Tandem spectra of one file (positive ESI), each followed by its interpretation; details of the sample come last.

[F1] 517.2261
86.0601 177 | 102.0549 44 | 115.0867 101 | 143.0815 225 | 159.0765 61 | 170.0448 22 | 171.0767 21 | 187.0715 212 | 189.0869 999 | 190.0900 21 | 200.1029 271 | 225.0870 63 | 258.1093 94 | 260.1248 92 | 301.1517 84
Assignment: C20H33N6O10+; most likely C20H32N6O10 as [M+H]+. No structure assigned. Retention time: 1.4 min.
Assigned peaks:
- m/z 86.0601 C4H8NO+
- m/z 102.0549 C4H8NO2+
- m/z 115.0867 C5H11N2O+
- m/z 143.0815 C6H11N2O2+
- m/z 159.0765 C6H11N2O3+
- m/z 187.0715 C7H11N2O4+
- m/z 189.0869 C7H13N2O4+
- m/z 200.1029 C8H14N3O3+
- m/z 225.0870 C10H13N2O4+
- m/z 258.1093 C10H16N3O5+
- m/z 260.1248 C10H18N3O5+

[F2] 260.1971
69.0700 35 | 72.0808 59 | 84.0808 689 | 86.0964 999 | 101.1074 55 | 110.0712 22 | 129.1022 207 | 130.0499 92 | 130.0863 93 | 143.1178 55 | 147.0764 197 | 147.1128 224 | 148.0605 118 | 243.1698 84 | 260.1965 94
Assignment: C12H26N3O3+; most likely C12H25N3O3 as [M+H]+. No structure assigned. Retention time: 1.5 min.
Ranked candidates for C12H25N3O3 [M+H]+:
- isoleucyl-lysine, CCC(C)C(N)C(=O)NC(CCCCN)C(=O)O (17%)
- leucyllysine, CC(C)CC(N)C(=O)NC(CCCCN)C(=O)O (10%)
- H-Lys-Leu-OH, CC(C)CC(NC(=O)C(N)CCCCN)C(=O)O (4%)
- Lysyl-Isoleucine, CCC(C)C(NC(=O)C(N)CCCCN)C(=O)O (4%)
- not listed (65%)
Assigned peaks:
- m/z 72.0808 C4H10N+
- m/z 84.0808 C5H10N+
- m/z 86.0964 C5H12N+
- m/z 101.1074 C5H13N2+
- m/z 129.1022 C6H13N2O+
- m/z 130.0499 C5H8NO3+
- m/z 130.0863 C6H12NO2+
- m/z 143.1178 C7H15N2O+
- m/z 147.0764 C5H11N2O3+
- m/z 147.1128 C6H15N2O2+
- m/z 243.1698 C12H23N2O3+
- m/z 260.1965 C12H26N3O3+ (precursor)

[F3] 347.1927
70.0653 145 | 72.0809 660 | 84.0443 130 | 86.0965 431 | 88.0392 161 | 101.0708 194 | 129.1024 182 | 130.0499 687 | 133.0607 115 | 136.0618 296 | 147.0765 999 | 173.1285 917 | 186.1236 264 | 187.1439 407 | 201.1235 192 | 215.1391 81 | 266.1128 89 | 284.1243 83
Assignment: C14H27N4O6+; most likely C14H26N4O6 as [M+H]+. No structure assigned. Likely class: Polypeptides. Retention time: 1.5 min.
Assigned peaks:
- m/z 70.0653 C4H8N+
- m/z 72.0809 C4H10N+
- m/z 84.0443 C4H6NO+
- m/z 86.0965 C5H12N+
- m/z 88.0392 C3H6NO2+
- m/z 101.0708 C4H9N2O+
- m/z 129.1024 C6H13N2O+
- m/z 130.0499 C5H8NO3+
- m/z 133.0607 C4H9N2O3+
- m/z 147.0765 C5H11N2O3+
- m/z 173.1285 C8H17N2O2+
- m/z 186.1236 C8H16N3O2+
- m/z 187.1439 C9H19N2O2+
- m/z 201.1235 C9H17N2O3+
- m/z 215.1391 C10H19N2O3+
- m/z 266.1128 C12H16N3O4+
- m/z 284.1243 C12H18N3O5+

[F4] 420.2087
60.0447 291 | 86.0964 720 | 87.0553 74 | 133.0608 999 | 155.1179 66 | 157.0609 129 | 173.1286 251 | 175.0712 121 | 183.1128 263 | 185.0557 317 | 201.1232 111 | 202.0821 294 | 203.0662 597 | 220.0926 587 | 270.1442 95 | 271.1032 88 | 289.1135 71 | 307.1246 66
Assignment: C16H30N5O8+; most likely C16H29N5O8 as [M+H]+. No structure assigned. Retention time: 1.5 min.
Ranked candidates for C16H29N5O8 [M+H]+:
- CC(C)CC(N)C(=O)NC(CO)C(=O)NC(CO)C(=O)NC(CC(N)=O)C(=O)O (in silico) (15%)
- CCC(C)C(N)C(=O)NC(CO)C(=O)NC(CO)C(=O)NC(CC(N)=O)C(=O)O (in silico) (3%)
- not listed (82%)
Assigned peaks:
- m/z 60.0447 C2H6NO+
- m/z 86.0964 C5H12N+
- m/z 87.0553 C3H7N2O+
- m/z 133.0608 C4H9N2O3+
- m/z 155.1179 C8H15N2O+
- m/z 157.0609 C6H9N2O3+
- m/z 173.1286 C8H17N2O2+
- m/z 175.0712 C6H11N2O4+
- m/z 183.1128 C9H15N2O2+
- m/z 185.0557 C7H9N2O4+
- m/z 201.1232 C9H17N2O3+
- m/z 202.0821 C7H12N3O4+
- m/z 203.0662 C7H11N2O5+
- m/z 220.0926 C7H14N3O5+
- m/z 270.1442 C12H20N3O4+
- m/z 271.1032 C10H15N4O5+
- m/z 289.1135 C10H17N4O6+
- m/z 307.1246 C10H19N4O7+

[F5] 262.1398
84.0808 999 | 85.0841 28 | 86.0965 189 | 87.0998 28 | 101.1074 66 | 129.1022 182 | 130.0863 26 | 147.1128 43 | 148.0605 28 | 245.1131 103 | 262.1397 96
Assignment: C10H20N3O5+; most likely C10H19N3O5 as [M+H]+. No structure assigned. Likely class: Carboxylic acids and derivatives. Retention time: 1.5 min.
Ranked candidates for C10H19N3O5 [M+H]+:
- Aspartylysine, NCCCCC(NC(=O)CC(N)C(=O)O)C(=O)O (30%)
- Alpha-Aspartyl-lysine, NCCCCC(NC(=O)C(N)CC(=O)O)C(=O)O (3%)
- not listed (67%)
Assigned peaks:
- m/z 84.0808 C5H10N+
- m/z 86.0965 C5H12N+
- m/z 101.1074 C5H13N2+
- m/z 129.1022 C6H13N2O+
- m/z 147.1128 C6H15N2O2+
- m/z 245.1131 C10H17N2O5+
- m/z 262.1397 C10H20N3O5+ (precursor)

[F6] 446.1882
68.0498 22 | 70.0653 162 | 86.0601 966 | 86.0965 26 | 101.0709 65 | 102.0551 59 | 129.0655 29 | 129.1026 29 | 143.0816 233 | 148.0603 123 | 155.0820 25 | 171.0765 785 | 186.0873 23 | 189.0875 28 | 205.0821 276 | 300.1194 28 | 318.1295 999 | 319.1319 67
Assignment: C17H28N5O9+; most likely C17H27N5O9 as [M+H]+. No structure assigned. Likely class: Carboxylic acids and derivatives. Retention time: 1.5 min.
Ranked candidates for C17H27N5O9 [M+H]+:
- CC(NC(=O)CN)C(=O)N1CC(O)CC1C(=O)NCC(=O)NC(CCC(=O)O)C(=O)O (in silico) (11%)
- not listed (89%)
Assigned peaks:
- m/z 70.0653 C4H8N+
- m/z 86.0601 C4H8NO+
- m/z 101.0709 C4H9N2O+
- m/z 102.0551 C4H8NO2+
- m/z 143.0816 C6H11N2O2+
- m/z 148.0603 C5H10NO4+
- m/z 171.0765 C7H11N2O3+
- m/z 205.0821 C7H13N2O5+
- m/z 318.1295 C12H20N3O7+

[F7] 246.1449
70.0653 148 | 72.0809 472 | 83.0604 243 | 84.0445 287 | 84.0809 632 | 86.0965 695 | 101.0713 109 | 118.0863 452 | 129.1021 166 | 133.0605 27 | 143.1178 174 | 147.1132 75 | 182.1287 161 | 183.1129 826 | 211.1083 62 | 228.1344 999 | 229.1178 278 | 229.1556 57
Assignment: C10H20N3O4+; most likely C10H19N3O4 as [M+H]+. No structure assigned. Likely class: Carboxylic acids and derivatives. Retention time: 1.5 min.
Assigned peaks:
- m/z 70.0653 C4H8N+
- m/z 72.0809 C4H10N+
- m/z 83.0604 C4H7N2+
- m/z 84.0445 C4H6NO+
- m/z 84.0809 C5H10N+
- m/z 86.0965 C5H12N+
- m/z 101.0713 C4H9N2O+
- m/z 118.0863 C5H12NO2+
- m/z 129.1021 C6H13N2O+
- m/z 143.1178 C7H15N2O+
- m/z 147.1132 C6H15N2O2+
- m/z 182.1287 C9H16N3O+
- m/z 183.1129 C9H15N2O2+
- m/z 211.1083 C10H15N2O3+
- m/z 228.1344 C10H18N3O3+
- m/z 229.1178 C10H17N2O4+

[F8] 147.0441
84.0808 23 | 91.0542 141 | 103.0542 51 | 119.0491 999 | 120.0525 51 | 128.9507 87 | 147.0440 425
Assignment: Composition C9H7O2+; not identified further. May be an in-source fragment. Retention time: 1.6 min.
Assigned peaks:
- m/z 91.0542 C7H7+
- m/z 103.0542 C8H7+
- m/z 119.0491 C8H7O+
- m/z 147.0440 C9H7O2+ (precursor)

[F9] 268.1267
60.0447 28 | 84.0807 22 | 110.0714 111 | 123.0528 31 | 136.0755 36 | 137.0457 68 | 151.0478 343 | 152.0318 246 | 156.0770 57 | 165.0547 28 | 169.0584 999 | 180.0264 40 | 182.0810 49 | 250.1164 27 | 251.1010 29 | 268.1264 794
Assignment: C10H19N3NaO4+; most likely C10H19N3O4 as [M+Na]+. No structure assigned. Likely class: Carboxylic acids and derivatives. Retention time: 1.6 min.
Ranked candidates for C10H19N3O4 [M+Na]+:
- H-Val-Gln-OH, CC(C)C(N)C(=O)NC(CCC(N)=O)C(=O)O (15%)
- Glutaminyl-Valine, CC(C)C(NC(=O)C(N)CCC(N)=O)C(=O)O (6%)
- not listed (79%)
Assigned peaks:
- m/z 110.0714 C5H8N3+
- m/z 151.0478 C5H8N2NaO2+
- m/z 152.0318 C5H7NNaO3+
- m/z 156.0770 C6H10N3O2+
- m/z 169.0584 C5H10N2NaO3+
- m/z 182.0810 C9H12NO3+
- m/z 268.1264 C10H19N3NaO4+ (precursor)

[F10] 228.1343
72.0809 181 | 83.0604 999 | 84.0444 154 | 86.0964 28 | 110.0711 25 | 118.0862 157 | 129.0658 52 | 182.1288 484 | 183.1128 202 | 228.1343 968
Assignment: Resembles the [M+H]+ spectrum of Pyroglutamylvaline (CC(C)C(NC(=O)C1CCC(=O)N1)C(=O)O, m/z 229.1183); the precursor differs by +HN -O. Formula C10H17N3O3, [M+H]+. The scaffold is a hypothesis. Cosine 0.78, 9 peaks. Possibly an in-source product of F7. Retention time: 1.6 min.
Assigned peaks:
- m/z 72.0809 C4H10N+
- m/z 83.0604 C4H7N2+
- m/z 84.0444 C4H6NO+
- m/z 86.0964 C5H12N+
- m/z 118.0862 C5H12NO2+
- m/z 129.0658 C5H9N2O2+
- m/z 182.1288 C9H16N3O+
- m/z 183.1128 C9H15N2O2+
- m/z 228.1343 C10H18N3O3+ (precursor)

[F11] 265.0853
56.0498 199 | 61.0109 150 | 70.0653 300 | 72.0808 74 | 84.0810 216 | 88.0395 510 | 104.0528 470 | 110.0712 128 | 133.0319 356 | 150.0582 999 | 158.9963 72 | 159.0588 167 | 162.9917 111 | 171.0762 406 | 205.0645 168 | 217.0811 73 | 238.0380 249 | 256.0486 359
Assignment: C9H17N2O5S+; most likely C9H16N2O5S as [M+H]+. No structure assigned. Likely class: Carboxylic acids and derivatives. Retention time: 1.6 min.
Ranked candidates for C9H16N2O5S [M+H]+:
- Asp-Met, CSCCC(NC(=O)C(N)CC(=O)O)C(=O)O (47%)
- not listed (53%)
Assigned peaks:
- m/z 56.0498 C3H6N+
- m/z 61.0109 C2H5S+
- m/z 70.0653 C4H8N+
- m/z 72.0808 C4H10N+
- m/z 84.0810 C5H10N+
- m/z 88.0395 C3H6NO2+
- m/z 104.0528 C4H10NS+
- m/z 133.0319 C5H9O2S+
- m/z 150.0582 C5H12NO2S+
- m/z 159.0588 C6H11N2OS+
- m/z 171.0762 C7H11N2O3+
- m/z 205.0645 C7H13N2O3S+
- m/z 217.0811 C8H13N2O5+

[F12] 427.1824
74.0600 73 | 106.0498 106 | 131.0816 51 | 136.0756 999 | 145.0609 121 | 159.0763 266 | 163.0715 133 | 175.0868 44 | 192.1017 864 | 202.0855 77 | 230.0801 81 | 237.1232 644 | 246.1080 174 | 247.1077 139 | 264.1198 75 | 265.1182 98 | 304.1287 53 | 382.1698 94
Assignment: C18H27N4O8+; most likely C18H26N4O8 as [M+H]+. No structure assigned. Retention time: 1.6 min.
Ranked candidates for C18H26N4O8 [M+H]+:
- CC(O)C(NC(=O)C(N)Cc1ccc(O)cc1)C(=O)NCC(=O)NC(CO)C(=O)O (in silico) (21%)
- not listed (79%)
Assigned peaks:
- m/z 74.0600 C3H8NO+
- m/z 106.0498 C3H8NO3+
- m/z 131.0816 C5H11N2O2+
- m/z 136.0756 C8H10NO+
- m/z 145.0609 C5H9N2O3+
- m/z 159.0763 C6H11N2O3+
- m/z 163.0715 C5H11N2O4+
- m/z 175.0868 C10H11N2O+
- m/z 192.1017 C11H14NO2+
- m/z 202.0855 C12H12NO2+
- m/z 237.1232 C12H17N2O3+
- m/z 246.1080 C9H16N3O5+
- m/z 247.1077 C13H15N2O3+
- m/z 264.1198 C9H18N3O6+
- m/z 265.1182 C13H17N2O4+
- m/z 304.1287 C15H18N3O4+

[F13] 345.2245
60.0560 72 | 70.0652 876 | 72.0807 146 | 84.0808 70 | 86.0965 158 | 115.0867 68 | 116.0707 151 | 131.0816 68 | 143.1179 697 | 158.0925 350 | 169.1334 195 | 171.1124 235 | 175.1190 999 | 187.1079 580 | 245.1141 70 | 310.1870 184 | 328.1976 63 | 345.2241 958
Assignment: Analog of Valylarginine (CC(C)C(N)C(=O)NC(CCCN=C(N)N)C(=O)O); mass difference +71.0371, +C3H5NO. That gives C14H28N6O4 ([M+H]+). Treat the relationship as a lead only. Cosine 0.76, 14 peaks. Retention time: 1.6 min.
Assigned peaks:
- m/z 70.0652 C4H8N+
- m/z 72.0807 C4H10N+
- m/z 84.0808 C5H10N+
- m/z 86.0965 C5H12N+
- m/z 115.0867 C5H11N2O+
- m/z 116.0707 C5H10NO2+
- m/z 143.1179 C7H15N2O+
- m/z 158.0925 C6H12N3O2+
- m/z 175.1190 C6H15N4O2+
- m/z 187.1079 C8H15N2O3+
- m/z 310.1870 C14H24N5O3+
- m/z 328.1976 C14H26N5O4+
- m/z 345.2241 C14H29N6O4+ (precursor)

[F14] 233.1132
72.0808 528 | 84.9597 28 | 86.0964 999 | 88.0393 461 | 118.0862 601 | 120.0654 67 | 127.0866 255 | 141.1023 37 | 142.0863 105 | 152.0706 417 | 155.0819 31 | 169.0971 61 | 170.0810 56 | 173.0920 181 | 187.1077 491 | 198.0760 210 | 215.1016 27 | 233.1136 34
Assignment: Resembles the [M+H]+ spectrum of aspartylleucine (CC(C)CC(NC(=O)C(N)CC(=O)O)C(=O)O, m/z 247.1288); the precursor differs by -CH2. Likely C9H16N2O5, observed as [M+H]+. Reads as one CH2 fewer (demethylated form or lower homolog). The link is tentative. Retention time: 1.6 min.
Assigned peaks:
- m/z 72.0808 C4H10N+
- m/z 86.0964 C5H12N+
- m/z 88.0393 C3H6NO2+
- m/z 118.0862 C5H12NO2+
- m/z 127.0866 C6H11N2O+
- m/z 141.1023 C7H13N2O+
- m/z 142.0863 C7H12NO2+
- m/z 152.0706 C8H10NO2+
- m/z 155.0819 C7H11N2O2+
- m/z 169.0971 C8H13N2O2+
- m/z 170.0810 C8H12NO3+
- m/z 173.0920 C7H13N2O3+
- m/z 187.1077 C8H15N2O3+
- m/z 198.0760 C9H12NO4+
- m/z 233.1136 C9H17N2O5+ (precursor)

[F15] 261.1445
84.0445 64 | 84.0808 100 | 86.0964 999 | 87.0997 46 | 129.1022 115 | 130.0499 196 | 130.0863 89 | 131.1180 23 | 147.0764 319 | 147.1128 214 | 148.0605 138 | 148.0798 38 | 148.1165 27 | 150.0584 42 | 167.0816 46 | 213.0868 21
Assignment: [M+H]+ of C11H20N2O5. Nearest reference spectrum Leu-Glu, CC(C)CC(N)C(=O)NC(CCC(=O)O)C(=O)O; the fit is partial, so an isomer is as likely. Belongs to Organic acids and derivatives > Carboxylic acids and derivatives. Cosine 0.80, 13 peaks. Retention time: 1.6 min.
Assigned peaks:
- m/z 84.0445 C4H6NO+
- m/z 84.0808 C5H10N+
- m/z 86.0964 C5H12N+
- m/z 129.1022 C6H13N2O+
- m/z 130.0499 C5H8NO3+
- m/z 130.0863 C6H12NO2+
- m/z 147.0764 C5H11N2O3+
- m/z 147.1128 C6H15N2O2+
- m/z 148.0605 C5H10NO4+

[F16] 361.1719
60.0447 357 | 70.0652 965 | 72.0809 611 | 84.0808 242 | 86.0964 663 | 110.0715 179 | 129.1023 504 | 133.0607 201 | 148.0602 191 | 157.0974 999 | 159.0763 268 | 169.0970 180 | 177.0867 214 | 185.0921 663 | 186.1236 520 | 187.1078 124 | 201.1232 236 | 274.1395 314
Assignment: C14H25N4O7+; most likely C14H24N4O7 as [M+H]+. No structure assigned. Retention time: 1.7 min.
Assigned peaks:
- m/z 60.0447 C2H6NO+
- m/z 70.0652 C4H8N+
- m/z 72.0809 C4H10N+
- m/z 84.0808 C5H10N+
- m/z 86.0964 C5H12N+
- m/z 110.0715 C5H8N3+
- m/z 129.1023 C6H13N2O+
- m/z 133.0607 C4H9N2O3+
- m/z 148.0602 C5H10NO4+
- m/z 157.0974 C7H13N2O2+
- m/z 159.0763 C6H11N2O3+
- m/z 169.0970 C8H13N2O2+
- m/z 177.0867 C6H13N2O4+
- m/z 185.0921 C8H13N2O3+
- m/z 186.1236 C8H16N3O2+
- m/z 187.1078 C8H15N2O3+
- m/z 201.1232 C9H17N2O3+
- m/z 274.1395 C11H20N3O5+

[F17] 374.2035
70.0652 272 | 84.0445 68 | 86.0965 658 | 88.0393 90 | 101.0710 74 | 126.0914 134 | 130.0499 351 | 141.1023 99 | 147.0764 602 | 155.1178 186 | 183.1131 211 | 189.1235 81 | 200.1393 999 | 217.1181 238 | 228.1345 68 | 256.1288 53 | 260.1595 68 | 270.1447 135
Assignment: C15H28N5O6+; most likely C15H27N5O6 as [M+H]+. No structure assigned. Likely class: Polypeptides. Retention time: 1.7 min.
Ranked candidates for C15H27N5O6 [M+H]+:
- Asn-Leu-Gln, CC(C)CC(NC(=O)C(N)CC(N)=O)C(=O)NC(CCC(N)=O)C(=O)O (5%)
- Asn-Ile-Gln, CCC(C)C(NC(=O)C(N)CC(N)=O)C(=O)NC(CCC(N)=O)C(=O)O (5%)
- not listed (90%)
Assigned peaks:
- m/z 70.0652 C4H8N+
- m/z 84.0445 C4H6NO+
- m/z 86.0965 C5H12N+
- m/z 88.0393 C3H6NO2+
- m/z 101.0710 C4H9N2O+
- m/z 126.0914 C7H12NO+
- m/z 130.0499 C5H8NO3+
- m/z 141.1023 C7H13N2O+
- m/z 147.0764 C5H11N2O3+
- m/z 155.1178 C8H15N2O+
- m/z 183.1131 C9H15N2O2+
- m/z 189.1235 C8H17N2O3+
- m/z 200.1393 C9H18N3O2+
- m/z 217.1181 C9H17N2O4+
- m/z 228.1345 C10H18N3O3+
- m/z 256.1288 C11H18N3O4+
- m/z 270.1447 C12H20N3O4+

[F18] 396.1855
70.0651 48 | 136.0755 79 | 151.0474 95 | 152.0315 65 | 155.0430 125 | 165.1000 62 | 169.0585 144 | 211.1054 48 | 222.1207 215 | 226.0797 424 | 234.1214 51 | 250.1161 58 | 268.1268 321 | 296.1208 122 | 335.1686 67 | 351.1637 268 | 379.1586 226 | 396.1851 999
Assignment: C15H27N5NaO6+; most likely C15H27N5O6 as [M+Na]+. No structure assigned. Likely class: Polypeptides. Retention time: 1.7 min.
Assigned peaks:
- m/z 70.0651 C4H8N+
- m/z 136.0755 C8H10NO+
- m/z 151.0474 C5H8N2NaO2+
- m/z 152.0315 C5H7NNaO3+
- m/z 155.0430 C4H8N2NaO3+
- m/z 165.1000 C7H14N2NaO+
- m/z 169.0585 C5H10N2NaO3+
- m/z 211.1054 C8H16N2NaO3+
- m/z 222.1207 C9H17N3NaO2+
- m/z 226.0797 C7H13N3NaO4+
- m/z 234.1214 C10H17N3NaO2+
- m/z 250.1161 C10H17N3NaO3+
- m/z 268.1268 C10H19N3NaO4+
- m/z 296.1208 C11H19N3NaO5+
- m/z 335.1686 C14H24N4NaO4+
- m/z 351.1637 C14H24N4NaO5+
- m/z 379.1586 C15H24N4NaO6+
- m/z 396.1851 C15H27N5NaO6+ (precursor)

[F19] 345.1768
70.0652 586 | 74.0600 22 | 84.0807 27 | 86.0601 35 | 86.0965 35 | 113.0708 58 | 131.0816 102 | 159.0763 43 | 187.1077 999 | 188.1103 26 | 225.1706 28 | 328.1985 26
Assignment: C14H25N4O6+; most likely C14H24N4O6 as [M+H]+. No structure assigned. Likely class: Polypeptides. Retention time: 1.7 min.
Ranked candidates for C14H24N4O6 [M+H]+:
- CC(NC(=O)C1CCCN1C(=O)C(NC(=O)CN)C(C)O)C(=O)O (in silico) (13%)
- CC(NC(=O)C1CCCN1C(=O)C(C)NC(=O)C(N)CO)C(=O)O (in silico) (5%)
- CC(N)C(=O)NC(CO)C(=O)N1CCCC1C(=O)NC(C)C(=O)O (in silico) (3%)
- not listed (79%)
Assigned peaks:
- m/z 70.0652 C4H8N+
- m/z 113.0708 C5H9N2O+
- m/z 131.0816 C5H11N2O2+
- m/z 159.0763 C6H11N2O3+
- m/z 187.1077 C8H15N2O3+

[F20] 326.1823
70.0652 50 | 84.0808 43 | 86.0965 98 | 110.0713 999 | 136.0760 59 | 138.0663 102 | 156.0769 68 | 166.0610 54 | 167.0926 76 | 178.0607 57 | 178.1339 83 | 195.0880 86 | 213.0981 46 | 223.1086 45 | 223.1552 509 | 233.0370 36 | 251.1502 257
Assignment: C14H24N5O4+; most likely C14H23N5O4 as [M+H]+. No structure assigned. Likely class: Polypeptides. Retention time: 1.7 min.
Assigned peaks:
- m/z 70.0652 C4H8N+
- m/z 84.0808 C5H10N+
- m/z 86.0965 C5H12N+
- m/z 110.0713 C5H8N3+
- m/z 136.0760 C8H10NO+
- m/z 138.0663 C6H8N3O+
- m/z 156.0769 C6H10N3O2+
- m/z 166.0610 C7H8N3O2+
- m/z 167.0926 C7H11N4O+
- m/z 178.0607 C8H8N3O2+
- m/z 178.1339 C10H16N3+
- m/z 195.0880 C8H11N4O2+
- m/z 213.0981 C8H13N4O3+
- m/z 223.1086 C11H15N2O3+
- m/z 223.1552 C11H19N4O+
- m/z 251.1502 C12H19N4O2+

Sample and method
Source given for the study: Mammalia
Acquired on: Q Exactive
Sample: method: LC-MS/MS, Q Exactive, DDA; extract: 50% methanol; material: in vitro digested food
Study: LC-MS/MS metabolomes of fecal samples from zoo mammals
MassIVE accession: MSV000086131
